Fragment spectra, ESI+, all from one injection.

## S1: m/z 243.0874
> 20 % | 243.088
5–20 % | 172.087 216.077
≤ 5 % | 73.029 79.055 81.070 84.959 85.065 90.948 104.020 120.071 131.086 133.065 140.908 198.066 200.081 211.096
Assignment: lumichrome, Cc1cc2nc3[nH]c(=O)[nH]c(=O)c3nc2cc1C; C12H10N4O2, [M+H]+. No standard was run. Class: Pteridines and derivatives. tR 193 s.
Fragment ions: 133.065 = C9H9O+ loss of C3H2N4O; 172.087 = C10H10N3+ loss of C2HNO2; 198.066 = C11H8N3O+ loss of CH3NO; 200.081 = C11H10N3O+ loss of HNCO; 216.077 = C11H10N3O2+ loss of HCN; 243.088 = C12H11N4O2+ (precursor)
Candidates for C12H10N4O2 [M+H]+, with the chance of each: lumichrome, Cc1cc2nc3[nH]c(=O)[nH]c(=O)c3nc2cc1C (93%); other (7%)

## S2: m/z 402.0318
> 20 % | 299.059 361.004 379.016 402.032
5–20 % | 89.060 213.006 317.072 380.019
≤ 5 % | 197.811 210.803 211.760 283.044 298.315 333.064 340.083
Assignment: No annotation. tR 209 s.

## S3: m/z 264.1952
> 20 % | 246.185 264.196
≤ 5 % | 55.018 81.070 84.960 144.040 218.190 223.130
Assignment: Composition C16H26NO2+; not identified further. tR 213 s.
Fragment ions: 55.018 = C3H3O+; 81.070 = C6H9+ loss of C10H17NO2; 218.190 = C15H24N+ loss of CH2O2; 246.185 = C16H24NO+ loss of H2O; 264.196 = C16H26NO2+ (precursor)
Candidates for C16H25NO2 [M+H]+, with the chance of each: Fawcettimine, CC1CC2CC(=O)C3CCCN4CCCC23C4(O)C1 (16%); Lycodoline, CC1CC2CC(=O)C3CCCN4CCCC2(O)C34C1 (13%); Flabelliformine (Clavatine), CC1CC2CC(=O)C3(O)CCCN4CCCC2C43C1 (9%); CC1CC2CC(=O)C3CCCN4CCC(O)C2C34C1 (5%); other (57%)

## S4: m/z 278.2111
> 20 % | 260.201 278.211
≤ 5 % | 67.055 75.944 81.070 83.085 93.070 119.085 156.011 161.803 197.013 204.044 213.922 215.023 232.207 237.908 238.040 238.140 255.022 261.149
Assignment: Composition C17H28NO2+; not identified further. tR 231 s.
Fragment ions: 67.055 = C5H7+; 83.085 = C6H11+ loss of C11H17NO2; 93.070 = C7H9+ loss of C10H19NO2; 232.207 = C16H26N+ loss of CH2O2; 260.201 = C17H26NO+ loss of H2O; 278.211 = C17H28NO2+ (precursor)

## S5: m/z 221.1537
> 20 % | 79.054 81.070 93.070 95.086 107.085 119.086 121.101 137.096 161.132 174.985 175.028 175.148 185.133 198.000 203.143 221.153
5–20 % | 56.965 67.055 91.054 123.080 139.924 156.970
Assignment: Composition C14H21O2+; not identified further. tR 237 s.
Fragment ions: 67.055 = C5H7+ loss of C9H14O2; 79.054 = C6H7+ loss of C8H14O2; 81.070 = C6H9+ loss of C8H12O2; 91.054 = C7H7+ loss of C7H14O2; 93.070 = C7H9+ loss of C7H12O2; 95.086 = C7H11+ loss of C7H10O2; 107.085 = C8H11+ loss of C6H10O2; 119.086 = C9H11+ loss of C5H10O2; 121.101 = C9H13+ loss of C5H8O2; 123.080 = C8H11O+ loss of C6H10O; 137.096 = C9H13O+ loss of C5H8O; 161.132 = C12H17+ loss of C2H4O2; 175.148 = C13H19+ loss of CH2O2; 185.133 = C14H17+ loss of 2 H2O; 203.143 = C14H19O+ loss of H2O; 221.153 = C14H21O2+ (precursor)

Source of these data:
Organism: Mus musculus
Mass spectrometer: Q Exactive
Study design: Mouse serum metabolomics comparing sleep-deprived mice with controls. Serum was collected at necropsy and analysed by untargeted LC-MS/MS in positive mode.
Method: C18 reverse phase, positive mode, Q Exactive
Health: healthy
Treatment: control (no sleep deprivation)
Strain: C57BL/6N
Material: serum
Extract: methanol-water (4:1)
Project: ONR Primary - plasma
Tags: sleep, GNPS, plasma, metabolomics
MassIVE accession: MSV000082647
